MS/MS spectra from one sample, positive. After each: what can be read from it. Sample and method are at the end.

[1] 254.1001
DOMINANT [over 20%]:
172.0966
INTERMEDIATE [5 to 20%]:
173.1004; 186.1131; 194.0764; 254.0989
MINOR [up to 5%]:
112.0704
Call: Likely formula C10H17NO5 ([M+Na]+, ion C10H17NNaO5+). Class: Carboxylic acids and derivatives. Estimated probability 0.91. Elutes at 10.7 min.
Chance of each structure for C10H17NO5 [M+Na]+: 2-[acetyl(2-acetyloxyethyl)amino]ethyl acetate, CC(=O)OCCN(CCOC(C)=O)C(C)=O: 0.42 | (2-acetamido-3-acetyloxybutyl) acetate, CC(=O)NC(COC(C)=O)C(C)OC(C)=O: 0.04 | CC(=O)OCC(COC(C)=O)N(C)C(C)=O (in silico): 0.03 | something else: 0.51
Peak formulas, by exact mass: 254.0989 C10H17NNaO5+ (precursor) | 186.1131 C9H16NO3+ (loss of CHNaO2) | 172.0966 C8H14NO3+ (loss of C2H3NaO2)

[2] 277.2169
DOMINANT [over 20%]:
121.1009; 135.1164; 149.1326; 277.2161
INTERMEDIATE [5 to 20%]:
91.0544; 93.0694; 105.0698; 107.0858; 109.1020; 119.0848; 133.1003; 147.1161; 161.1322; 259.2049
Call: Composition C18H29O2+; not identified further. Estimated probability 1.00. Elutes at 4.6 min.
Peak formulas, by exact mass: 277.2161 C18H29O2+ (precursor) | 259.2049 C18H27O+ (loss of H2O) | 161.1322 C12H17+ | 149.1326 C11H17+ | 147.1161 C11H15+ | 135.1164 C10H15+ | 133.1003 C10H13+ | 121.1009 C9H13+ | 119.0848 C9H11+ | 109.1020 C8H13+ | 107.0858 C8H11+ | 105.0698 C8H9+ | 93.0694 C7H9+ | 91.0544 C7H7+

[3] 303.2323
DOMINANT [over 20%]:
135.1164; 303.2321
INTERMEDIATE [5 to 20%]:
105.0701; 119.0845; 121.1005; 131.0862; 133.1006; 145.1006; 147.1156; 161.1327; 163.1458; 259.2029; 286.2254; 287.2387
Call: Composition C20H31O2+; not identified further. Estimated probability 1.00. Elutes at 6.3 min.
Peak formulas, by exact mass: 303.2321 C20H31O2+ (precursor) | 161.1327 C12H17+ | 147.1156 C11H15+ | 145.1006 C11H13+ | 135.1164 C10H15+ | 133.1006 C10H13+ | 131.0862 C10H11+ | 121.1005 C9H13+ | 119.0845 C9H11+ | 105.0701 C8H9+

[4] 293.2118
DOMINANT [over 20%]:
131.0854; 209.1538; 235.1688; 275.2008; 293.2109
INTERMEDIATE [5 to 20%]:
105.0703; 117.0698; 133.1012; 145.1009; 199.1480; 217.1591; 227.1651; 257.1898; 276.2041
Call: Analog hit: FA 18:4 | [M+H-H2O]+ | delta +34.0055 | +H2O2. 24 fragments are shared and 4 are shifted. That gives C18H29O3+. The scaffold is a hypothesis. Elutes at 4.9 min.
Peak formulas, by exact mass: 293.2109 C18H29O3+ (precursor) | 275.2008 C18H27O2+ (loss of H2O) | 209.1538 C13H21O2+ (loss of C5H8O) | 199.1480 C15H19+ (loss of C3H10O3) | 145.1009 C11H13+ | 133.1012 C10H13+ | 131.0854 C10H11+ | 117.0698 C9H9+ | 105.0703 C8H9+

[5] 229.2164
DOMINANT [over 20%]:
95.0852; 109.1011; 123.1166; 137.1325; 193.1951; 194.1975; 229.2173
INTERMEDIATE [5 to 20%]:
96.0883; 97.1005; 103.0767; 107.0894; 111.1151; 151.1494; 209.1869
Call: Likely formula C14H28O2 ([M+H]+, ion C14H29O2+). Estimated probability 0.96. Elutes at 7.1 min.
Peak formulas, by exact mass: 229.2173 C14H29O2+ (precursor) | 193.1951 C14H25+ (loss of 2 H2O) | 123.1166 C9H15+ | 109.1011 C8H13+ | 97.1005 C7H13+ | 95.0852 C7H11+

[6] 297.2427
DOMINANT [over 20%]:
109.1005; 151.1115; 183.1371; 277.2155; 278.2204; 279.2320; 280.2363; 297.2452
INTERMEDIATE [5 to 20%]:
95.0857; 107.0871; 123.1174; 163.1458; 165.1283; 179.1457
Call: Composition C18H33O3+; not identified further. Estimated probability 1.00. Elutes at 6.2 min.
Peak formulas, by exact mass: 297.2452 C18H33O3+ (precursor) | 279.2320 C18H31O2+ (loss of H2O) | 183.1371 C11H19O2+ | 165.1283 C11H17O+ | 151.1115 C10H15O+ | 123.1174 C9H15+ | 109.1005 C8H13+ | 95.0857 C7H11+

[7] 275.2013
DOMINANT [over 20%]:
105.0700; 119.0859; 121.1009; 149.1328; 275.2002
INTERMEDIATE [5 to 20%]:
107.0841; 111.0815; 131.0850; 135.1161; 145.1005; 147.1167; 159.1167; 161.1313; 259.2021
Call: Composition C18H27O2+; not identified further. Estimated probability 1.00. Elutes at 5.6 min.
Peak formulas, by exact mass: 275.2002 C18H27O2+ (precursor) | 161.1313 C12H17+ | 159.1167 C12H15+ | 149.1328 C11H17+ | 147.1167 C11H15+ | 145.1005 C11H13+ | 135.1161 C10H15+ | 131.0850 C10H11+ | 121.1009 C9H13+ | 119.0859 C9H11+ | 105.0700 C8H9+

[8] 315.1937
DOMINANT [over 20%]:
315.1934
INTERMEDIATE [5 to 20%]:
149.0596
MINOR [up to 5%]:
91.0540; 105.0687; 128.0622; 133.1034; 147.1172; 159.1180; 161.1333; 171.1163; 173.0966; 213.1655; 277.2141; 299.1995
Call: Composition C18H28NaO3+; not identified further. This ion alone may not settle the call. Estimated probability 0.96. Elutes at 5.6 min.
Peak formulas, by exact mass: 315.1934 C18H28NaO3+ (precursor) | 173.0966 C12H13O+ | 171.1163 C13H15+ | 161.1333 C12H17+ | 149.0596 C9H9O2+ | 147.1172 C11H15+ | 128.0622 C10H8+• | 105.0687 C8H9+ | 91.0540 C7H7+

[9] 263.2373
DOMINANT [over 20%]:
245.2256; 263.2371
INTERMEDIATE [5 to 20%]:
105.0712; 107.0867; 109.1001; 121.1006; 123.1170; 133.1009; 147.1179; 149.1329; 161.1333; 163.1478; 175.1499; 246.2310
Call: Composition C18H31O+; not identified further. Class: Fatty Acyls. Possibly formed in the source. Estimated probability 1.00. Elutes at 8.1 min.
Peak formulas, by exact mass: 263.2371 C18H31O+ (precursor) | 245.2256 C18H29+ (loss of H2O) | 163.1478 C12H19+ | 161.1333 C12H17+ | 149.1329 C11H17+ | 133.1009 C10H13+ | 123.1170 C9H15+ | 121.1006 C9H13+ | 109.1001 C8H13+

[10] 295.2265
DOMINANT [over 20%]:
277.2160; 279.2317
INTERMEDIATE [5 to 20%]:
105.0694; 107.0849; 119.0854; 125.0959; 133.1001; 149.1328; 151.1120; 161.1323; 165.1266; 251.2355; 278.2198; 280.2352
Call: Composition C18H31O3+; not identified further. Estimated probability 1.00. Elutes at 6.4 min.
Peak formulas, by exact mass: 277.2160 C18H29O2+ (loss of H2O) | 251.2355 C17H31O+ (loss of CO2) | 165.1266 C11H17O+ | 161.1323 C12H17+ | 151.1120 C10H15O+ | 149.1328 C11H17+ | 133.1001 C10H13+ | 125.0959 C8H13O+ | 119.0854 C9H11+ | 107.0849 C8H11+ | 105.0694 C8H9+

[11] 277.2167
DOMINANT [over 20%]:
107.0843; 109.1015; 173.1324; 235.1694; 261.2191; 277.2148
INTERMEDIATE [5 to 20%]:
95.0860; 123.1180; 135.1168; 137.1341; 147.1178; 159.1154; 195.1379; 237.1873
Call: Composition C18H29O2+; not identified further. Estimated probability 1.00. Elutes at 5.7 min.
Peak formulas, by exact mass: 277.2148 C18H29O2+ (precursor) | 235.1694 C15H23O2+ (loss of C3H6) | 195.1379 C12H19O2+ (loss of C6H10) | 173.1324 C13H17+ | 147.1178 C11H15+ | 135.1168 C10H15+ | 109.1015 C8H13+ | 95.0860 C7H11+

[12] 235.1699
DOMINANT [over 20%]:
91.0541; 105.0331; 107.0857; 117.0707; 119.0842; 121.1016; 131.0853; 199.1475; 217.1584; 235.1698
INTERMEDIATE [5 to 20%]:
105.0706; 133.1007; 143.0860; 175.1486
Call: Composition C15H23O2+; not identified further. Estimated probability 1.00. Elutes at 4.9 min.
Chance of each structure for C15H22O2 [M+H]+: 9-phenyl nonanoic acid, O=C(O)CCCCCCCCc1ccccc1: 0.33 | something else: 0.67
Peak formulas, by exact mass: 235.1698 C15H23O2+ (precursor) | 217.1584 C15H21O+ (loss of H2O) | 199.1475 C15H19+ (loss of 2 H2O) | 175.1486 C13H19+ (loss of C2H4O2) | 133.1007 C10H13+ | 131.0853 C10H11+ | 121.1016 C9H13+ | 117.0707 C9H9+ | 107.0857 C8H11+ | 105.0706 C8H9+ | 105.0331 C7H5O+ | 91.0541 C7H7+

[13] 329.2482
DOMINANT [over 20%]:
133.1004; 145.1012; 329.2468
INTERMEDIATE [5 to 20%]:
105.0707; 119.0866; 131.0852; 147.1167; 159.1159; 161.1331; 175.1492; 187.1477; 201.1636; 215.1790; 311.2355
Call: [M+H]+ of C22H32O2. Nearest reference: FA 22:6; the fit is partial. Compound class: fatty acid. Elutes at 7.9 min.
Peak formulas, by exact mass: 329.2468 C22H33O2+ (precursor) | 311.2355 C22H31O+ (loss of H2O) | 215.1790 C16H23+ | 201.1636 C15H21+ | 187.1477 C14H19+ | 175.1492 C13H19+ | 161.1331 C12H17+ | 159.1159 C12H15+ | 147.1167 C11H15+ | 145.1012 C11H13+ | 133.1004 C10H13+ | 131.0852 C10H11+ | 119.0866 C9H11+ | 105.0707 C8H9+

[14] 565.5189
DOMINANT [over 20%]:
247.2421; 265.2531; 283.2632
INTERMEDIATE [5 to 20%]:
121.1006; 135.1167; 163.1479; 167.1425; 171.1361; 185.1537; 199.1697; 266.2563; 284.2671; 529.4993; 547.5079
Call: Composition C36H69O4+; not identified further. Class: Fatty Acyls. Estimated probability 1.00. Elutes at 8.9 min.
Peak formulas, by exact mass: 547.5079 C36H67O3+ (loss of H2O) | 529.4993 C36H65O2+ (loss of 2 H2O) | 283.2632 C18H35O2+ | 265.2531 C18H33O+ | 247.2421 C18H31+ | 199.1697 C12H23O2+ | 185.1537 C11H21O2+ | 167.1425 C11H19O+ | 163.1479 C12H19+ | 135.1167 C10H15+ | 121.1006 C9H13+

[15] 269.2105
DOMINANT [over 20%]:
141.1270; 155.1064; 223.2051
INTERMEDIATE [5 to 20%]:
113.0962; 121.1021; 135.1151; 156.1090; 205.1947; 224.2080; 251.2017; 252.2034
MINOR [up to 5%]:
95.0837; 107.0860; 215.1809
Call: Composition C16H29O3+; not identified further. Estimated probability 0.95. Elutes at 4.9 min.
Peak formulas, by exact mass: 251.2017 C16H27O2+ (loss of H2O) | 223.2051 C15H27O+ (loss of CH2O2) | 205.1947 C15H25+ (loss of CH2O2 + H2O) | 155.1064 C9H15O2+ | 141.1270 C9H17O+ | 121.1021 C9H13+ | 113.0962 C7H13O+ | 107.0860 C8H11+

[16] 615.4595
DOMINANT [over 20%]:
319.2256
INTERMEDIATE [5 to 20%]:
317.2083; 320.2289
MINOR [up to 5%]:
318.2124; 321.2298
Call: Composition C36H64NaO6+; not identified further. Estimated probability 0.90. Elutes at 6.3 min.
Peak formulas, by exact mass: 317.2083 C18H30NaO3+

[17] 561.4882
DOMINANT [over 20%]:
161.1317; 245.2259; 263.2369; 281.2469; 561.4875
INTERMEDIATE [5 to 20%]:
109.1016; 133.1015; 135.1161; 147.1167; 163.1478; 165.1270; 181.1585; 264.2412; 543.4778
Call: Composition C36H65O4+; not identified further. Class: Fatty Acyls. Estimated probability 1.00. Elutes at 8.1 min.
Peak formulas, by exact mass: 561.4875 C36H65O4+ (precursor) | 543.4778 C36H63O3+ (loss of H2O) | 281.2469 C18H33O2+ | 263.2369 C18H31O+ | 245.2259 C18H29+ | 181.1585 C12H21O+ | 165.1270 C11H17O+ | 163.1478 C12H19+ | 161.1317 C12H17+ | 147.1167 C11H15+ | 135.1161 C10H15+ | 133.1015 C10H13+ | 109.1016 C8H13+

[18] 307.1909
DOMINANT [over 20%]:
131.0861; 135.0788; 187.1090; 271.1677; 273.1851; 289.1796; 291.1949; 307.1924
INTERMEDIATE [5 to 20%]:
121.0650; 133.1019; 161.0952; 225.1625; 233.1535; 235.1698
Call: Composition C18H27O4+; not identified further. Estimated probability 1.00. Elutes at 3.5 min.
Peak formulas, by exact mass: 307.1924 C18H27O4+ (precursor) | 289.1796 C18H25O3+ (loss of H2O) | 271.1677 C18H23O2+ (loss of 2 H2O) | 235.1698 C15H23O2+ (loss of C3H4O2) | 233.1535 C15H21O2+ (loss of C3H6O2) | 225.1625 C17H21+ (loss of CH6O4) | 161.0952 C11H13O+ | 133.1019 C10H13+ | 131.0861 C10H11+ | 121.0650 C8H9O+

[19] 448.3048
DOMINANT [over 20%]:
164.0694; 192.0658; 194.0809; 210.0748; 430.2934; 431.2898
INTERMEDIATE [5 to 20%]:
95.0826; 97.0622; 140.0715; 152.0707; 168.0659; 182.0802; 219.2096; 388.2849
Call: Composition C26H42NO5+; not identified further. Estimated probability 0.98. Elutes at 7.7 min.
Peak formulas, by exact mass: 430.2934 C26H40NO4+ (loss of H2O) | 388.2849 C24H38NO3+ (loss of C2H4O2) | 219.2096 C16H27+ | 210.0748 C10H12NO4+ | 194.0809 C10H12NO3+ | 192.0658 C10H10NO3+ | 182.0802 C9H12NO3+ | 168.0659 C8H10NO3+ | 164.0694 C9H10NO2+ | 152.0707 C8H10NO2+ | 140.0715 C7H10NO2+

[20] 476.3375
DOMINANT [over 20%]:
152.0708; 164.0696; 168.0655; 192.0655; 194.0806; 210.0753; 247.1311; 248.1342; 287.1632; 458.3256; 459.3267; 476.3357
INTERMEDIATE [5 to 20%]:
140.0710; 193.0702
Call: Tentative composition C28H46NO5+. Estimated probability 0.65. Elutes at 8.6 min.
Peak formulas, by exact mass: 476.3357 C28H46NO5+ (precursor) | 458.3256 C28H44NO4+ (loss of H2O) | 287.1632 C18H23O3+ | 247.1311 C15H19O3+ | 210.0753 C10H12NO4+ | 194.0806 C10H12NO3+ | 192.0655 C10H10NO3+ | 168.0655 C8H10NO3+ | 164.0696 C9H10NO2+ | 152.0708 C8H10NO2+ | 140.0710 C7H10NO2+

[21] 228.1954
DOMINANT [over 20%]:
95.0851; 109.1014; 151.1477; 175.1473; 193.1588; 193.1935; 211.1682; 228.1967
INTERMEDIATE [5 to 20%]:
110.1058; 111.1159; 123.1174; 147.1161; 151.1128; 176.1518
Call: Composition C13H26NO2+; not identified further. Class: Fatty Acyls. Estimated probability 1.00. Elutes at 7.5 min.
Peak formulas, by exact mass: 228.1967 C13H26NO2+ (precursor) | 211.1682 C13H23O2+ (loss of NH3) | 193.1588 C13H21O+ (loss of H2O + NH3) | 175.1473 C13H19+ (loss of 2 H2O + NH3) | 151.1477 C11H19+ (loss of C2H7NO2) | 147.1161 C11H15+ (loss of C2H11NO2) | 123.1174 C9H15+ | 111.1159 C8H15+ | 109.1014 C8H13+ | 95.0851 C7H11+

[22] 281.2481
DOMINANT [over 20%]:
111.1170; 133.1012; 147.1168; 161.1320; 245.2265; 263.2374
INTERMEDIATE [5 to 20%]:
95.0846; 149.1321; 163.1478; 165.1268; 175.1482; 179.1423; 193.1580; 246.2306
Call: Composition C18H33O2+; not identified further. Estimated probability 1.00. Elutes at 8.1 min.
Peak formulas, by exact mass: 263.2374 C18H31O+ (loss of H2O) | 245.2265 C18H29+ (loss of 2 H2O) | 193.1580 C13H21O+ (loss of C5H12O) | 179.1423 C12H19O+ | 165.1268 C11H17O+ | 163.1478 C12H19+ | 149.1321 C11H17+ | 147.1168 C11H15+ | 133.1012 C10H13+ | 111.1170 C8H15+ | 95.0846 C7H11+

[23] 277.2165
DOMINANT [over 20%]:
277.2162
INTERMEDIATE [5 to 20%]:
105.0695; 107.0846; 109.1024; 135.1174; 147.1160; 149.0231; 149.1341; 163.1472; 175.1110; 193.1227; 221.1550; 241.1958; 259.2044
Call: Composition C18H29O2+; not identified further. Class: Fatty Acyls. Estimated probability 1.00. Elutes at 6.9 min.
Peak formulas, by exact mass: 277.2162 C18H29O2+ (precursor) | 259.2044 C18H27O+ (loss of H2O) | 241.1958 C18H25+ (loss of 2 H2O) | 193.1227 C12H17O2+ (loss of C6H12) | 175.1110 C12H15O+ | 163.1472 C12H19+ | 147.1160 C11H15+ | 135.1174 C10H15+ | 107.0846 C8H11+ | 105.0695 C8H9+

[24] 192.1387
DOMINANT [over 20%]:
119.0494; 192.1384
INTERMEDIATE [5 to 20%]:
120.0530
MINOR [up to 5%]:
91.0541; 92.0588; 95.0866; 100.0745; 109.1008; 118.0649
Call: Composition C12H18NO+; not identified further. Class: Benzene and substituted derivatives. Estimated probability 1.00. Elutes at 3.2 min.
Peak formulas, by exact mass: 192.1384 C12H18NO+ (precursor) | 119.0494 C8H7O+ (loss of C4H11N) | 109.1008 C8H13+ (loss of C4H5NO) | 91.0541 C7H7+

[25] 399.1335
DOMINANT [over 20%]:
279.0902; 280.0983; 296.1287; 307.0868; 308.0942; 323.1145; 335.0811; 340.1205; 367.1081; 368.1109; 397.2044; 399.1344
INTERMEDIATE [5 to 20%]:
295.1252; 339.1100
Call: Likely formula C24H18N2O4 ([M+H]+, ion C24H19N2O4+). Estimated probability 0.95. Elutes at 4.4 min.
Peak formulas, by exact mass: 399.1344 C24H19N2O4+ (precursor) | 367.1081 C23H15N2O3+ (loss of CH4O) | 340.1205 C22H16N2O2+• | 308.0942 C21H12N2O+• | 307.0868 C21H11N2O+ (loss of C3H8O3) | 280.0983 C17H14NO3+ | 279.0902 C20H11N2+

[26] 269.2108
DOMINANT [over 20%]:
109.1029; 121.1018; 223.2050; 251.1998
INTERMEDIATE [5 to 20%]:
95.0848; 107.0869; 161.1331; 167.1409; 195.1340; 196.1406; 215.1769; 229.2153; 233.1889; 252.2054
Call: Composition C16H29O3+; not identified further. Estimated probability 0.99. Elutes at 4.8 min.
Peak formulas, by exact mass: 251.1998 C16H27O2+ (loss of H2O) | 233.1889 C16H25O+ (loss of 2 H2O) | 223.2050 C15H27O+ (loss of CH2O2) | 121.1018 C9H13+ | 95.0848 C7H11+

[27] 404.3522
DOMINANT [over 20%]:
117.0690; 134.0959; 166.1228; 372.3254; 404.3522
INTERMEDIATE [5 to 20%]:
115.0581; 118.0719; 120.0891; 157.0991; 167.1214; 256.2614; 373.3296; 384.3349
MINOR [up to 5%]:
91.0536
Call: Likely formula C26H45NO2 ([M+H]+, ion C26H46NO2+). Class: Benzene and substituted derivatives. Estimated probability 0.98. Elutes at 9.6 min.
Chance of each structure for C26H45NO2 [M+H]+: CCCCCCCCCCCCCCCC(=O)NC(COC)Cc1ccccc1 (in silico): 0.17 | something else: 0.83
Peak formulas, by exact mass: 404.3522 C26H46NO2+ (precursor) | 372.3254 C25H42NO+ (loss of CH4O) | 166.1228 C10H16NO+ | 134.0959 C9H12N+ | 117.0690 C9H9+ | 91.0536 C7H7+

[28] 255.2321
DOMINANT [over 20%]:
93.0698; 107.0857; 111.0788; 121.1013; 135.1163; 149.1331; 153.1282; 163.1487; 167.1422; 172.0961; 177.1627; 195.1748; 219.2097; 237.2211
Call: Composition C16H31O2+; not identified further. Estimated probability 1.00. Elutes at 7.8 min.
Peak formulas, by exact mass: 237.2211 C16H29O+ (loss of H2O) | 219.2097 C16H27+ (loss of 2 H2O) | 195.1748 C13H23O+ (loss of C3H8O) | 177.1627 C13H21+ (loss of C3H10O2) | 167.1422 C11H19O+ (loss of C5H12O) | 153.1282 C10H17O+ | 135.1163 C10H15+ | 121.1013 C9H13+ | 107.0857 C8H11+ | 93.0698 C7H9+

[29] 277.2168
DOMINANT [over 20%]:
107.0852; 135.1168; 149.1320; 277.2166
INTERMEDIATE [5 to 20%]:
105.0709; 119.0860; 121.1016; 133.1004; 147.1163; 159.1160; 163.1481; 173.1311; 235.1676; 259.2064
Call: Composition C18H29O2+; not identified further. Estimated probability 1.00. Elutes at 4.5 min.
Peak formulas, by exact mass: 277.2166 C18H29O2+ (precursor) | 259.2064 C18H27O+ (loss of H2O) | 235.1676 C15H23O2+ (loss of C3H6) | 163.1481 C12H19+ | 159.1160 C12H15+ | 149.1320 C11H17+ | 147.1163 C11H15+ | 135.1168 C10H15+ | 133.1004 C10H13+ | 121.1016 C9H13+ | 119.0860 C9H11+ | 107.0852 C8H11+ | 105.0709 C8H9+

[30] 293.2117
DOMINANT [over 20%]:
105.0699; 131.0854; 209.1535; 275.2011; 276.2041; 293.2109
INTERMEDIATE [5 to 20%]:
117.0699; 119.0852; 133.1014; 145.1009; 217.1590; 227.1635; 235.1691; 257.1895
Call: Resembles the [M+H-H2O]+ spectrum of FA 18:4 (m/z 259.2056); the precursor differs by +H2O2. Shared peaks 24, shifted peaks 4. Ion formula C18H29O3+. The formula is firmer than the structure. Elutes at 4.9 min.
Peak formulas, by exact mass: 293.2109 C18H29O3+ (precursor) | 275.2011 C18H27O2+ (loss of H2O) | 209.1535 C13H21O2+ (loss of C5H8O) | 145.1009 C11H13+ | 133.1014 C10H13+ | 131.0854 C10H11+ | 119.0852 C9H11+ | 117.0699 C9H9+ | 105.0699 C8H9+

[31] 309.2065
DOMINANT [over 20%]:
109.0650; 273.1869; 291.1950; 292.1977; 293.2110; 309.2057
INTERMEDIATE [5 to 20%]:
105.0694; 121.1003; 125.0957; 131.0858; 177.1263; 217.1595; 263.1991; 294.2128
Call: Composition C18H29O4+; not identified further. Estimated probability 0.99. Elutes at 4.0 min.
Peak formulas, by exact mass: 309.2057 C18H29O4+ (precursor) | 291.1950 C18H27O3+ (loss of H2O) | 263.1991 C17H27O2+ (loss of CH2O2) | 217.1595 C15H21O+ (loss of C3H8O3) | 177.1263 C12H17O+ | 131.0858 C10H11+ | 125.0957 C8H13O+ | 121.1003 C9H13+ | 109.0650 C7H9O+ | 105.0694 C8H9+

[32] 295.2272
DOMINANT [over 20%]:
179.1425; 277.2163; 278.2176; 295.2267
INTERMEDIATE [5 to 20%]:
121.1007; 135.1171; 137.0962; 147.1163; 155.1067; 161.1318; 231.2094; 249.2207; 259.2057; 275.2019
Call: Composition C18H31O3+; not identified further. Estimated probability 1.00. Elutes at 5.7 min.
Peak formulas, by exact mass: 295.2267 C18H31O3+ (precursor) | 277.2163 C18H29O2+ (loss of H2O) | 259.2057 C18H27O+ (loss of 2 H2O) | 249.2207 C17H29O+ (loss of CH2O2) | 231.2094 C17H27+ (loss of CH2O2 + H2O) | 179.1425 C12H19O+ | 161.1318 C12H17+ | 155.1067 C9H15O2+ | 147.1163 C11H15+ | 137.0962 C9H13O+ | 135.1171 C10H15+ | 121.1007 C9H13+

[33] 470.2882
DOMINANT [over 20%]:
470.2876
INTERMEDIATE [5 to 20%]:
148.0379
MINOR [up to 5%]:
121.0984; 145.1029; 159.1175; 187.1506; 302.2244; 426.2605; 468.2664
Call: Composition C26H41NNaO5+; not identified further. This ion alone may not settle the call. Estimated probability 0.95. Elutes at 7.7 min.
Peak formulas, by exact mass: 470.2876 C26H41NNaO5+ (precursor) | 426.2605 C24H37NNaO4+ (loss of C2H4O) | 302.2244 C20H30O2+• | 159.1175 C12H15+ | 148.0379 C6H7NNaO2+

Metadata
Organism or sample type: Cyanobacteria
MS platform: maXis
Study design: A library of fractions from cyanobacterial collections was profiled by LC-MS/MS for natural product discovery on plates 32, 33 and 34. Runs are fractions of different collections plus solvent blanks; no experimental groups are compared.
Dataset: Cyanobacteria Plate 32 33 34
